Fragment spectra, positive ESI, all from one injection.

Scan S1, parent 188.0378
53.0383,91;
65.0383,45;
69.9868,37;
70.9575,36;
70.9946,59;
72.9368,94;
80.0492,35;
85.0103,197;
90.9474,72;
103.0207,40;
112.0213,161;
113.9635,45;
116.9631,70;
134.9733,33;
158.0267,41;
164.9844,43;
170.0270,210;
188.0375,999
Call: Likely formula C7H9NO3S ([M+H]+, ion C7H10NO3S+). (p = 0.98). Retention 107 s.
Peak assignments: m/z 188.0375 C7H10NO3S+ (precursor) | m/z 170.0270 C7H8NO2S+ loss of H2O | m/z 158.0267 C6H8NO2S+ loss of CH2O | m/z 116.9631 C3HO3S+ loss of C4H9N | m/z 113.9635 C3NO2S+ loss of C4H10O | m/z 112.0213 C5H6NS+ loss of C2H4O3 | m/z 103.0207 C4H7OS+ loss of C3H3NO2 | m/z 85.0103 C4H5S+ loss of C3H5NO3 | m/z 80.0492 C5H6N+ loss of C2H4O3S | m/z 70.9946 C3H3S+ loss of C4H7NO3 | m/z 65.0383 C5H5+ loss of C2H5NO3S | m/z 53.0383 C4H5+ loss of C3H5NO3S
Ranked candidates for C7H9NO3S [M+H]+: 5-(2-hydroxyethyl)-4-methyl-1,3-thiazole-2-carboxylic acid, Cc1nc(C(=O)O)sc1CCO (0.19) | something else (0.81)

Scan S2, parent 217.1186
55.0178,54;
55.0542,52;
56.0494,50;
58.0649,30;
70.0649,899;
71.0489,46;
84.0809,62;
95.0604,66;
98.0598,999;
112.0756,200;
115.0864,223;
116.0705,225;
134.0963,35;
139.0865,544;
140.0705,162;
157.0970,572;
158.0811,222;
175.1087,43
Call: Likely formula C9H16N2O4 ([M+H]+, ion C9H17N2O4+). (p = 0.99). Retention 73 s.
Peak assignments: m/z 158.0811 C7H12NO3+ loss of C2H5NO | m/z 157.0970 C7H13N2O2+ loss of C2H4O2 | m/z 140.0705 C7H10NO2+ loss of C2H7NO2 | m/z 139.0865 C7H11N2O+ loss of C2H6O3 | m/z 116.0705 C5H10NO2+ loss of C4H7NO2 | m/z 115.0864 C5H11N2O+ loss of C4H6O3 | m/z 112.0756 C6H10NO+ loss of C3H7NO3 | m/z 98.0598 C5H8NO+ loss of C4H9NO3 | m/z 95.0604 C5H7N2+ loss of C4H10O4 | m/z 84.0809 C5H10N+ loss of C4H7NO4 | m/z 71.0489 C4H7O+ loss of C5H10N2O3 | m/z 70.0649 C4H8N+ loss of C5H9NO4 | m/z 56.0494 C3H6N+ loss of C6H11NO4 | m/z 55.0542 C4H7+ loss of C5H10N2O4 | m/z 55.0178 C3H3O+ loss of C6H14N2O3
Ranked candidates for C9H16N2O4 [M+H]+: 2,5-Bis(acetylamino)pentanoic acid, CC(=O)NCCCC(NC(C)=O)C(=O)O (0.36) | 5-amino-2-(diacetylamino)pentanoic acid, CC(=O)N(C(C)=O)C(CCCN)C(=O)O (0.03) | something else (0.61)

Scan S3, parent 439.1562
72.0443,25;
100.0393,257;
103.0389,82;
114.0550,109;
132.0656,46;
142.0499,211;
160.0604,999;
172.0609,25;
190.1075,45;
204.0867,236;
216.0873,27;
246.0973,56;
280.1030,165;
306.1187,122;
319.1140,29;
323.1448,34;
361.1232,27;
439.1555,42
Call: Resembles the [M+H]+ spectrum of EDDS (O=C(O)CC(NCCNC(CC(=O)O)C(=O)O)C(=O)O, m/z 293.0979); the precursor differs by +C6H10O4. 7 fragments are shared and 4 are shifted. So [M+H]+ of C16H26N2O12. Treat the relationship as a lead only. Retention 67 s.
Peak assignments: m/z 439.1555 C16H27N2O12+ (precursor) | m/z 361.1232 C14H21N2O9+ loss of C2H6O3 | m/z 323.1448 C12H23N2O8+ loss of C4H4O4 | m/z 306.1187 C12H20NO8+ loss of C4H7NO4 | m/z 280.1030 C10H18NO8+ loss of C6H9NO4 | m/z 246.0973 C10H16NO6+ loss of C6H11NO6 | m/z 160.0604 C6H10NO4+ | m/z 142.0499 C6H8NO3+ | m/z 132.0656 C5H10NO3+ | m/z 114.0550 C5H8NO2+ | m/z 100.0393 C4H6NO2+ | m/z 72.0443 C3H6NO+

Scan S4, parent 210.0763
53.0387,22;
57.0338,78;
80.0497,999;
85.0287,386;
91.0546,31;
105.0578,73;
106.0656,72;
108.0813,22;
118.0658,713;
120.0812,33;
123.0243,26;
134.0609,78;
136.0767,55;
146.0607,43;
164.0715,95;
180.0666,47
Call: Composition C10H12NO4+; not identified further. (p = 1.00). Retention 116 s.
Peak assignments: m/z 146.0607 C9H8NO+ loss of CH2O2 + H2O | m/z 118.0658 C8H8N+ loss of C2H4O4 | m/z 106.0656 C7H8N+ loss of C3H4O4 | m/z 85.0287 C4H5O2+ loss of C6H7NO2 | m/z 80.0497 C5H6N+ loss of C5H6O4 | m/z 57.0338 C3H5O+ loss of C7H7NO3

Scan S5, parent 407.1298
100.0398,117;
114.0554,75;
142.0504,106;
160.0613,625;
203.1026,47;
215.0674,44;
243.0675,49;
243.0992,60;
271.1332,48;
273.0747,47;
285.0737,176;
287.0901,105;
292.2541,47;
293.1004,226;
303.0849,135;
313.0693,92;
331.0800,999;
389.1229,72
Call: No confident match or formula. Retention 68 s.

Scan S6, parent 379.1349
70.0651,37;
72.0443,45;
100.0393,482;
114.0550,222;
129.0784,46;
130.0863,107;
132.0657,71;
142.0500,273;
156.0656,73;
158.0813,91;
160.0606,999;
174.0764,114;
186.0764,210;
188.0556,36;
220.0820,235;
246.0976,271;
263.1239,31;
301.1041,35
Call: Likely formula C14H22N2O10 ([M+H]+, ion C14H23N2O10+). (p = 0.98). Retention 101 s.
Peak assignments: m/z 246.0976 C10H16NO6+ loss of C4H7NO4 | m/z 220.0820 C8H14NO6+ loss of C6H9NO4 | m/z 186.0764 C8H12NO4+ loss of C6H11NO6 | m/z 174.0764 C7H12NO4+ | m/z 160.0606 C6H10NO4+ | m/z 158.0813 C7H12NO3+ | m/z 156.0656 C7H10NO3+ | m/z 142.0500 C6H8NO3+ | m/z 132.0657 C5H10NO3+ | m/z 130.0863 C6H12NO2+ | m/z 114.0550 C5H8NO2+ | m/z 100.0393 C4H6NO2+ | m/z 72.0443 C3H6NO+

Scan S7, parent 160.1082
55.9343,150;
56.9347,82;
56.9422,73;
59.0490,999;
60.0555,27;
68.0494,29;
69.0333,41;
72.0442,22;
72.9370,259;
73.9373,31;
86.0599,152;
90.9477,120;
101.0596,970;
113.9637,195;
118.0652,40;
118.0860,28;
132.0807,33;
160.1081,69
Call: Likely formula C6H13N3O2 ([M+H]+, ion C6H14N3O2+). (p = 0.95). Retention 79 s.
Peak assignments: m/z 160.1081 C6H14N3O2+ (precursor) | m/z 101.0596 C5H9O2+ loss of CH5N3 | m/z 86.0599 C4H8NO+ loss of C2H6N2O | m/z 69.0333 C4H5O+ loss of C2H9N3O | m/z 59.0490 C3H7O+ loss of C3H7N3O
Ranked candidates for C6H13N3O2 [M+H]+: Guanidinobutyric acid methyl ester, COC(=O)CCCNC(=N)N (0.47) | something else (0.53)

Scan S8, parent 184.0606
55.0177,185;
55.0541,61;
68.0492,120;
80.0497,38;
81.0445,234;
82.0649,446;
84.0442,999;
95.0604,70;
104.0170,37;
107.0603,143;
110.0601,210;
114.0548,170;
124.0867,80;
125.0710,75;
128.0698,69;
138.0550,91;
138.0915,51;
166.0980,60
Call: Composition C8H10NO4+; not identified further. (p = 0.99). Retention 74 s.
Peak assignments: m/z 138.0550 C7H8NO2+ loss of CH2O2 | m/z 128.0698 C6H10NO2+ loss of C2O2 | m/z 114.0548 C5H8NO2+ loss of C3H2O2 | m/z 110.0601 C6H8NO+ loss of C2H2O3 | m/z 84.0442 C4H6NO+ loss of C4H4O3 | m/z 82.0649 C5H8N+ loss of C3H2O4 | m/z 68.0492 C4H6N+ loss of C4H4O4 | m/z 55.0541 C4H7+ loss of C4H3NO4 | m/z 55.0177 C3H3O+ loss of C5H7NO3

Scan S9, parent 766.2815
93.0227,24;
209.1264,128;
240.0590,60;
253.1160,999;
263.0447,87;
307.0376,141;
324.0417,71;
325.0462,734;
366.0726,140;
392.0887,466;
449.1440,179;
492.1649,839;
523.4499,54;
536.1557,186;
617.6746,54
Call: No confident match or formula. Retention 104 s.

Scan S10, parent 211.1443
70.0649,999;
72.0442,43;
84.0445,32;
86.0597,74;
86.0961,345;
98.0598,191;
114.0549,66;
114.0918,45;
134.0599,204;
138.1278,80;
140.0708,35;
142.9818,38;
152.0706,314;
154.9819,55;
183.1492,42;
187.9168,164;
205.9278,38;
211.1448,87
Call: [M+H]+ of C11H18N2O2. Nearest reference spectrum Cyclo(proline-leucine), CC(C)CC1NC(=O)C2CCCN2C1=O; the fit is partial, so an isomer is as likely. Retention 81 s.
Peak assignments: m/z 211.1448 C11H19N2O2+ (precursor) | m/z 183.1492 C10H19N2O+ loss of CO | m/z 138.1278 C9H16N+ loss of C2H3NO2 | m/z 114.0918 C6H12NO+ loss of C5H7NO | m/z 98.0598 C5H8NO+ loss of C6H11NO | m/z 86.0961 C5H12N+ loss of C6H7NO2 | m/z 72.0442 C3H6NO+ loss of C8H13NO | m/z 70.0649 C4H8N+ loss of C7H11NO2

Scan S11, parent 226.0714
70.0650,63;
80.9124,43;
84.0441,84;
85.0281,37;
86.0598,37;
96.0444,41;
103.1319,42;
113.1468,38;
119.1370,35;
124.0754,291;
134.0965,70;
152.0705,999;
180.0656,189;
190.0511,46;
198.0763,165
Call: Composition C10H12NO5+; not identified further. Likely class: Carboxylic acids and derivatives. (p = 1.00). Retention 93 s.
Peak assignments: m/z 198.0763 C9H12NO4+ loss of CO | m/z 180.0656 C9H10NO3+ loss of CH2O2 | m/z 152.0705 C8H10NO2+ loss of C2H2O3 | m/z 124.0754 C7H10NO+ loss of C3H2O4 | m/z 96.0444 C5H6NO+ loss of C5H6O4 | m/z 84.0441 C4H6NO+ loss of C6H6O4 | m/z 70.0650 C4H8N+ loss of C6H4O5

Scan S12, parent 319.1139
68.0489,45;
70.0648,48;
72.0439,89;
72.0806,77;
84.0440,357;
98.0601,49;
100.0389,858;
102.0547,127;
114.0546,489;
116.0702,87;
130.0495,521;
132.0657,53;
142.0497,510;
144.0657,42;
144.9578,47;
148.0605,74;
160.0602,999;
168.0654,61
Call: Composition C12H19N2O8+; not identified further. (p = 1.00). Retention 71 s.
Peak assignments: m/z 168.0654 C8H10NO3+ loss of C4H9NO5 | m/z 160.0602 C6H10NO4+ loss of C6H9NO4 | m/z 148.0605 C5H10NO4+ loss of C7H9NO4 | m/z 144.0657 C6H10NO3+ loss of C6H9NO5 | m/z 142.0497 C6H8NO3+ loss of C6H11NO5 | m/z 132.0657 C5H10NO3+ loss of C7H9NO5 | m/z 130.0495 C5H8NO3+ loss of C7H11NO5 | m/z 116.0702 C5H10NO2+ | m/z 114.0546 C5H8NO2+ | m/z 102.0547 C4H8NO2+ | m/z 100.0389 C4H6NO2+ | m/z 98.0601 C5H8NO+ | m/z 84.0440 C4H6NO+ | m/z 72.0806 C4H10N+ | m/z 72.0439 C3H6NO+ | m/z 70.0648 C4H8N+ | m/z 68.0489 C4H6N+

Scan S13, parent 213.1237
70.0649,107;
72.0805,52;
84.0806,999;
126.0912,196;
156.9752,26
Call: Likely formula C10H16N2O3 ([M+H]+, ion C10H17N2O3+). (p = 0.75). Retention 93 s.
Peak assignments: m/z 126.0912 C7H12NO+ loss of C3H5NO2 | m/z 84.0806 C5H10N+ loss of C5H7NO3 | m/z 72.0805 C4H10N+ loss of C6H7NO3 | m/z 70.0649 C4H8N+ loss of C6H9NO3

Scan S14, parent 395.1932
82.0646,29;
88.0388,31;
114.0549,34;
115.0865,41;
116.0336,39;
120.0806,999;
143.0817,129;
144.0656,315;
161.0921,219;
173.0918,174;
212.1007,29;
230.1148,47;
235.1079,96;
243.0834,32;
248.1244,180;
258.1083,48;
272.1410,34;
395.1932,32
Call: Likely formula C18H26N4O6 ([M+H]+, ion C18H27N4O6+). (p = 0.98). Retention 78 s.
Peak assignments: m/z 395.1932 C18H27N4O6+ (precursor) | m/z 258.1083 C10H16N3O5+ loss of C8H11NO | m/z 248.1244 C9H18N3O5+ loss of C9H9NO | m/z 235.1079 C12H15N2O3+ loss of C6H12N2O3 | m/z 173.0918 C7H13N2O3+ | m/z 161.0921 C6H13N2O3+ | m/z 144.0656 C6H10NO3+ | m/z 143.0817 C6H11N2O2+ | m/z 120.0806 C8H10N+ | m/z 115.0865 C5H11N2O+

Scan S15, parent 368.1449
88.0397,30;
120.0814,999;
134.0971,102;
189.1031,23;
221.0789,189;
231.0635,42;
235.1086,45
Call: No annotation. Retention 76 s.

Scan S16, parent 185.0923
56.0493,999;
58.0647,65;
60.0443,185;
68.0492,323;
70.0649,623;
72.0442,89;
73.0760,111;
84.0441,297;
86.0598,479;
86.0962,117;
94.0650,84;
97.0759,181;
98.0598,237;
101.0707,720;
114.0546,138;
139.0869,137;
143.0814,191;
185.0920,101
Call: Composition C8H13N2O3+; not identified further. (p = 1.00). Retention 55 s.
Peak assignments: m/z 185.0920 C8H13N2O3+ (precursor) | m/z 143.0814 C6H11N2O2+ loss of C2H2O | m/z 139.0869 C7H11N2O+ loss of CH2O2 | m/z 114.0546 C5H8NO2+ loss of C3H5NO | m/z 101.0707 C4H9N2O+ loss of C4H4O2 | m/z 98.0598 C5H8NO+ loss of C3H5NO2 | m/z 97.0759 C5H9N2+ loss of C3H4O3 | m/z 94.0650 C6H8N+ loss of C2H5NO3 | m/z 86.0962 C5H12N+ loss of C3HNO3 | m/z 86.0598 C4H8NO+ loss of C4H5NO2 | m/z 84.0441 C4H6NO+ loss of C4H7NO2 | m/z 73.0760 C3H9N2+ loss of C5H4O3 | m/z 72.0442 C3H6NO+ loss of C5H7NO2 | m/z 70.0649 C4H8N+ loss of C4H5NO3 | m/z 68.0492 C4H6N+ loss of C4H7NO3 | m/z 60.0443 C2H6NO+ loss of C6H7NO2 | m/z 58.0647 C3H8N+ loss of C5H5NO3 | m/z 56.0493 C3H6N+ loss of C5H7NO3

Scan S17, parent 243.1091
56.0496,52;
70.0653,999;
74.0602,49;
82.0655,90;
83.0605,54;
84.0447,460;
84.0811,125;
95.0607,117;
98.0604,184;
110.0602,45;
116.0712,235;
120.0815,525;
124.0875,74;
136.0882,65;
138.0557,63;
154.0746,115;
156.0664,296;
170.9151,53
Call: Composition C9H15N4O4+; not identified further. (p = 0.98). Retention 66 s.
Peak assignments: m/z 138.0557 C7H8NO2+ loss of C2H7N3O2 | m/z 124.0875 C6H10N3+ loss of C3H5NO4 | m/z 120.0815 C8H10N+ loss of CH5N3O4 | m/z 116.0712 C5H10NO2+ loss of C4H5N3O2 | m/z 110.0602 C6H8NO+ loss of C3H7N3O3 | m/z 98.0604 C5H8NO+ loss of C4H7N3O3 | m/z 95.0607 C5H7N2+ loss of C4H8N2O4 | m/z 84.0811 C5H10N+ loss of C4H5N3O4 | m/z 84.0447 C4H6NO+ loss of C5H9N3O3 | m/z 83.0605 C4H7N2+ loss of C5H8N2O4 | m/z 82.0655 C5H8N+ loss of C4H7N3O4 | m/z 74.0602 C3H8NO+ loss of C6H7N3O3 | m/z 70.0653 C4H8N+ loss of C5H7N3O4 | m/z 56.0496 C3H6N+ loss of C6H9N3O4

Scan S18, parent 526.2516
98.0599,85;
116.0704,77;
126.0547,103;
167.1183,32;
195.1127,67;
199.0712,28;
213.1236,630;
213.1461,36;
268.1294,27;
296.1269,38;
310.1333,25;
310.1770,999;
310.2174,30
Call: Likely formula C23H35N5O9 ([M+H]+, ion C23H36N5O9+). Likely class: Polypeptides. (p = 1.00). Retention 104 s.
Peak assignments: m/z 310.1770 C17H26O5+• | m/z 213.1236 C10H17N2O3+ | m/z 195.1127 C10H15N2O2+ | m/z 126.0547 C6H8NO2+ | m/z 116.0704 C5H10NO2+ | m/z 98.0599 C5H8NO+
Ranked candidates for C23H35N5O9 [M+H]+: CC(O)C(NC(=O)C(N)CC(=O)O)C(=O)N1CCCC1C(=O)N1CCCC1C(=O)N1CCCC1C(=O)O (in silico) (0.07) | NC(CCC(=O)O)C(=O)NC(CO)C(=O)N1CCCC1C(=O)N1CCCC1C(=O)N1CCCC1C(=O)O (0.03) | NC(CO)C(=O)NC(CCC(=O)O)C(=O)N1CCCC1C(=O)N1CCCC1C(=O)N1CCCC1C(=O)O (in silico) (0.03) | something else (0.87)

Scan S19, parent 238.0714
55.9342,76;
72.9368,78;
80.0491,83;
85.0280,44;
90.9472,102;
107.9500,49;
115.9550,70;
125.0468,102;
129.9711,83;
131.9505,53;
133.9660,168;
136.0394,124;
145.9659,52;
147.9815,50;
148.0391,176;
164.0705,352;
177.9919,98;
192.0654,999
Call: Likely formula C11H11NO5 ([M+H]+, ion C11H12NO5+). (p = 0.98). Retention 99 s.
Peak assignments: m/z 192.0654 C10H10NO3+ loss of CH2O2 | m/z 164.0705 C9H10NO2+ loss of C2H2O3 | m/z 148.0391 C8H6NO2+ loss of C3H6O3 | m/z 136.0394 C7H6NO2+ loss of C4H6O3 | m/z 125.0468 C6H7NO2+• | m/z 85.0280 C4H5O2+ loss of C7H7NO3 | m/z 80.0491 C5H6N+ loss of C6H6O5

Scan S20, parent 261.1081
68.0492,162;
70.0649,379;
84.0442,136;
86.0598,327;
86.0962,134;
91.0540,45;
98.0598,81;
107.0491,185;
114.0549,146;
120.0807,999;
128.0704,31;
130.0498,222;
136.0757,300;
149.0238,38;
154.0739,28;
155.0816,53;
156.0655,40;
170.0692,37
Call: Likely formula C10H16N2O6 ([M+H]+, ion C10H17N2O6+). (p = 0.99). Retention 81 s.
Peak assignments: m/z 156.0655 C7H10NO3+ loss of C3H7NO3 | m/z 155.0816 C7H11N2O2+ loss of C3H6O4 | m/z 136.0757 C8H10NO+ loss of C2H7NO5 | m/z 130.0498 C5H8NO3+ loss of C5H9NO3 | m/z 120.0807 C8H10N+ loss of C2H7NO6 | m/z 114.0549 C5H8NO2+ loss of C5H9NO4 | m/z 107.0491 C7H7O+ loss of C3H10N2O5 | m/z 98.0598 C5H8NO+ loss of C5H9NO5 | m/z 91.0540 C7H7+ loss of C3H10N2O6 | m/z 86.0962 C5H12N+ loss of C5H5NO6 | m/z 86.0598 C4H8NO+ loss of C6H9NO5 | m/z 84.0442 C4H6NO+ loss of C6H11NO5 | m/z 70.0649 C4H8N+ loss of C6H9NO6 | m/z 68.0492 C4H6N+ loss of C6H11NO6

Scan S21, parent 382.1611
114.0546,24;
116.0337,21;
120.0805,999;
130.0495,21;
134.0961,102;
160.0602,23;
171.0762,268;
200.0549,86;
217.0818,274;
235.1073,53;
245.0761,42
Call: Likely formula C17H23N3O7 ([M+H]+, ion C17H24N3O7+). Likely class: Carboxylic acids and derivatives. (p = 0.99). Retention 74 s.
Peak assignments: m/z 245.0761 C9H13N2O6+ loss of C8H11NO | m/z 235.1073 C12H15N2O3+ loss of C5H9NO4 | m/z 217.0818 C8H13N2O5+ loss of C9H11NO2 | m/z 200.0549 C8H10NO5+ loss of C9H14N2O2 | m/z 171.0762 C7H11N2O3+ | m/z 134.0961 C9H12N+ | m/z 120.0805 C8H10N+
Ranked candidates for C17H23N3O7 [M+H]+: Phe-Glu-Ser, NC(Cc1ccccc1)C(=O)NC(CCC(=O)O)C(=O)NC(CO)C(=O)O (0.07) | Phe-Ser-Glu, NC(Cc1ccccc1)C(=O)NC(CO)C(=O)NC(CCC(=O)O)C(=O)O (0.06) | NC(Cc1ccccc1)C(=O)NC(CNC(CCC(=O)O)C(=O)O)C(=O)O (in silico) (0.04) | something else (0.83)

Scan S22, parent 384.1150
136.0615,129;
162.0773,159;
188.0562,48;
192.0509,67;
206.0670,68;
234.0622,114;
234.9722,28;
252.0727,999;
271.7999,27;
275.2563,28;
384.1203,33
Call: Level 2: S-N6-succinyladenosine | C14H17N5O8 | [M+H]+ | C1(O)C(CO)OC(n2cnc3c(NC(CC(=O)O)C(=O)O)ncnc32)C1O. Retention 108 s.
Peak assignments: m/z 252.0727 C9H10N5O4+ loss of C5H8O4 | m/z 234.0622 C9H8N5O3+ loss of C5H10O5 | m/z 206.0670 C8H8N5O2+ loss of C6H10O6 | m/z 188.0562 C8H6N5O+ loss of C6H12O7 | m/z 162.0773 C7H8N5+ | m/z 136.0615 C5H6N5+ protonated adenine

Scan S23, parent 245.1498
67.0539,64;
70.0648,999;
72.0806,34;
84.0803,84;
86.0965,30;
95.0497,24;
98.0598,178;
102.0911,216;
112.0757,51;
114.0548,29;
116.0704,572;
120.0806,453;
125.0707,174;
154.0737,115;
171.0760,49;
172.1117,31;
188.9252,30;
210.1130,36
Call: Likely formula C11H20N2O4 ([M+H]+, ion C11H21N2O4+). Likely class: Carboxylic acids and derivatives. (p = 0.99). Retention 109 s.
Peak assignments: m/z 171.0760 C7H11N2O3+ loss of C4H10O | m/z 154.0737 C7H10N2O2+• | m/z 125.0707 C6H9N2O+ loss of C5H12O3 | m/z 120.0806 C8H10N+ loss of C3H11NO4 | m/z 116.0704 C5H10NO2+ loss of C6H11NO2 | m/z 112.0757 C6H10NO+ loss of C5H11NO3 | m/z 102.0911 C5H12NO+ loss of C6H9NO3 | m/z 98.0598 C5H8NO+ loss of C6H13NO3 | m/z 84.0803 C5H10N+ loss of C6H11NO4 | m/z 70.0648 C4H8N+ loss of C7H13NO4 | m/z 67.0539 C5H7+ loss of C6H14N2O4

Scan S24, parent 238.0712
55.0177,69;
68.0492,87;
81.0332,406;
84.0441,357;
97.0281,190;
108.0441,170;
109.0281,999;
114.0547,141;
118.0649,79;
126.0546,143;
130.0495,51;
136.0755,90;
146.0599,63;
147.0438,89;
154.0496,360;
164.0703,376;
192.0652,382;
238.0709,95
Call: Likely formula C11H11NO5 ([M+H]+, ion C11H12NO5+). (p = 0.79). Retention 66 s.
Peak assignments: m/z 238.0709 C11H12NO5+ (precursor) | m/z 192.0652 C10H10NO3+ loss of CH2O2 | m/z 164.0703 C9H10NO2+ loss of C2H2O3 | m/z 154.0496 C7H8NO3+ loss of C4H4O2 | m/z 147.0438 C9H7O2+ loss of C2H5NO3 | m/z 146.0599 C9H8NO+ loss of C2H4O4 | m/z 136.0755 C8H10NO+ loss of C3H2O4 | m/z 130.0495 C5H8NO3+ loss of C6H4O2 | m/z 126.0546 C6H8NO2+ loss of C5H4O3 | m/z 118.0649 C8H8N+ loss of C3H4O5 | m/z 114.0547 C5H8NO2+ loss of C6H4O3 | m/z 109.0281 C6H5O2+ loss of C5H7NO3 | m/z 108.0441 C6H6NO+ loss of C5H6O4 | m/z 97.0281 C5H5O2+ loss of C6H7NO3 | m/z 84.0441 C4H6NO+ loss of C7H6O4 | m/z 81.0332 C5H5O+ loss of C6H7NO4 | m/z 68.0492 C4H6N+ loss of C7H6O5 | m/z 55.0177 C3H3O+ loss of C8H9NO4
Ranked candidates for C11H11NO5 [M+H]+: O=C(CN1C(=O)CCC1C(=O)O)c1ccco1 (0.38) | something else (0.62)

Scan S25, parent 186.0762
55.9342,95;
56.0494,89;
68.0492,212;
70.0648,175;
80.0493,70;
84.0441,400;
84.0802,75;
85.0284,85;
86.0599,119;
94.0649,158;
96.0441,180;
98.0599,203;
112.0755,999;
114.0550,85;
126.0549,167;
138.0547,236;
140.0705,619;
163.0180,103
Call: Composition C8H12NO4+; not identified further. (p = 1.00). Retention 73 s.
Peak assignments: m/z 140.0705 C7H10NO2+ loss of CH2O2 | m/z 138.0547 C7H8NO2+ loss of CH4O2 | m/z 126.0549 C6H8NO2+ loss of C2H4O2 | m/z 114.0550 C5H8NO2+ loss of C3H4O2 | m/z 112.0755 C6H10NO+ loss of C2H2O3 | m/z 98.0599 C5H8NO+ loss of C3H4O3 | m/z 96.0441 C5H6NO+ loss of C3H6O3 | m/z 94.0649 C6H8N+ loss of C2H4O4 | m/z 86.0599 C4H8NO+ loss of C4H4O3 | m/z 85.0284 C4H5O2+ loss of C4H7NO2 | m/z 84.0802 C5H10N+ loss of C3H2O4 | m/z 84.0441 C4H6NO+ loss of C4H6O3 | m/z 80.0493 C5H6N+ loss of C3H6O4 | m/z 70.0648 C4H8N+ loss of C4H4O4 | m/z 68.0492 C4H6N+ loss of C4H6O4 | m/z 56.0494 C3H6N+ loss of C5H6O4

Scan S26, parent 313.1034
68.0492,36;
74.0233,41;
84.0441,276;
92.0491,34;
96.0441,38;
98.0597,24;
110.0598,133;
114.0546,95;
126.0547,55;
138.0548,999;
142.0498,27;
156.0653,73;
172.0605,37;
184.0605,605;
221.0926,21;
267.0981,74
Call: Composition C13H17N2O7+; not identified further. Likely class: Carboxylic acids and derivatives. (p = 0.99). Retention 109 s.
Peak assignments: m/z 267.0981 C12H15N2O5+ loss of CH2O2 | m/z 184.0605 C8H10NO4+ loss of C5H7NO3 | m/z 156.0653 C7H10NO3+ loss of C6H7NO4 | m/z 138.0548 C7H8NO2+ loss of C6H9NO5 | m/z 126.0547 C6H8NO2+ loss of C7H9NO5 | m/z 114.0546 C5H8NO2+ loss of C8H9NO5 | m/z 110.0598 C6H8NO+ | m/z 84.0441 C4H6NO+ | m/z 74.0233 C2H4NO2+

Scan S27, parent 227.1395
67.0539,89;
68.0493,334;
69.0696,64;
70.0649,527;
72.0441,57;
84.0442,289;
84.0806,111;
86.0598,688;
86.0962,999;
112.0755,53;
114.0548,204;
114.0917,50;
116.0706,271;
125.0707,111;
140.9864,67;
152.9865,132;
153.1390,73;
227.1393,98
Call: Likely formula C11H18N2O3 ([M+H]+, ion C11H19N2O3+). (p = 0.95). Retention 110 s.
Peak assignments: m/z 227.1393 C11H19N2O3+ (precursor) | m/z 153.1390 C9H17N2+ loss of C2H2O3 | m/z 125.0707 C6H9N2O+ loss of C5H10O2 | m/z 116.0706 C5H10NO2+ loss of C6H9NO | m/z 114.0917 C6H12NO+ loss of C5H7NO2 | m/z 114.0548 C5H8NO2+ loss of C6H11NO | m/z 112.0755 C6H10NO+ loss of C5H9NO2 | m/z 86.0962 C5H12N+ loss of C6H7NO3 | m/z 86.0598 C4H8NO+ loss of C7H11NO2 | m/z 84.0806 C5H10N+ loss of C6H9NO3 | m/z 84.0442 C4H6NO+ loss of C7H13NO2 | m/z 72.0441 C3H6NO+ loss of C8H13NO2 | m/z 70.0649 C4H8N+ loss of C7H11NO3 | m/z 69.0696 C5H9+ loss of C6H10N2O3 | m/z 68.0493 C4H6N+ loss of C7H13NO3 | m/z 67.0539 C5H7+ loss of C6H12N2O3
Ranked candidates for C11H18N2O3 [M+H]+: CC(C)CC1NC(=O)C2C(O)CCN2C1=O (0.09) | cyclo(2-Hydroxy-Pro-Leu), CC(C)CC1NC(=O)C2(O)CCCN2C1=O (0.07) | something else (0.84)

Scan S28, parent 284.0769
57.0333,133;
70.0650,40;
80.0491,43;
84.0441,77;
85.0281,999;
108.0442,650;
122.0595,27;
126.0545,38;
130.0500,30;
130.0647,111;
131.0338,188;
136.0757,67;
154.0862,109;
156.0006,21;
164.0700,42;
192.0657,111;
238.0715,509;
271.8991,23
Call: Composition C12H14NO7+; not identified further. (p = 0.99). Retention 73 s.
Peak assignments: m/z 238.0715 C11H12NO5+ loss of CH2O2 | m/z 192.0657 C10H10NO3+ loss of C2H4O4 | m/z 164.0700 C9H10NO2+ loss of C3H4O5 | m/z 154.0862 C8H12NO2+ loss of C4H2O5 | m/z 136.0757 C8H10NO+ loss of C4H4O6 | m/z 131.0338 C5H7O4+ loss of C7H7NO3 | m/z 130.0647 C9H8N+ loss of C3H6O7 | m/z 108.0442 C6H6NO+ loss of C6H8O6 | m/z 85.0281 C4H5O2+ loss of C8H9NO5 | m/z 84.0441 C4H6NO+ | m/z 80.0491 C5H6N+ | m/z 70.0650 C4H8N+ | m/z 57.0333 C3H5O+

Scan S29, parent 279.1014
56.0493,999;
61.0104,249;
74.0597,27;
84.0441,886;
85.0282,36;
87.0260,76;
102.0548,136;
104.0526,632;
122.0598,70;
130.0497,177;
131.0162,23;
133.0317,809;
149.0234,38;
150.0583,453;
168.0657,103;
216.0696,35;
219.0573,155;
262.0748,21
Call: gamma-Glutamylmethionine, C10H18N2O5S, [M+H]+, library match (level 2). SMILES N(C(=O)CCC(N)C(=O)O)C(CCSC)C(=O)O. Retention 105 s.
Peak assignments: m/z 168.0657 C8H10NO3+ loss of C2H9NO2S | m/z 150.0583 C5H12NO2S+ loss of C5H7NO3 | m/z 149.0234 C8H5O3+ loss of C2H14N2O2S | m/z 133.0317 C5H9O2S+ loss of C5H10N2O3 | m/z 130.0497 C5H8NO3+ loss of C5H11NO2S | m/z 122.0598 C7H8NO+ loss of C3H11NO4S | m/z 104.0526 C4H10NS+ loss of C6H9NO5 | m/z 102.0548 C4H8NO2+ loss of C6H11NO3S | m/z 87.0260 C4H7S+ loss of C6H12N2O5 | m/z 84.0441 C4H6NO+ loss of C6H13NO4S | m/z 61.0104 C2H5S+ | m/z 56.0493 C3H6N+

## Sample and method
Species: Amycolatopsis japonicum
MS platform: Orbitrap ID-X
Preparation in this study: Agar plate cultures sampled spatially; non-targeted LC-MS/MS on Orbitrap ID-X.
Sample metadata: setting: agar plate
Project: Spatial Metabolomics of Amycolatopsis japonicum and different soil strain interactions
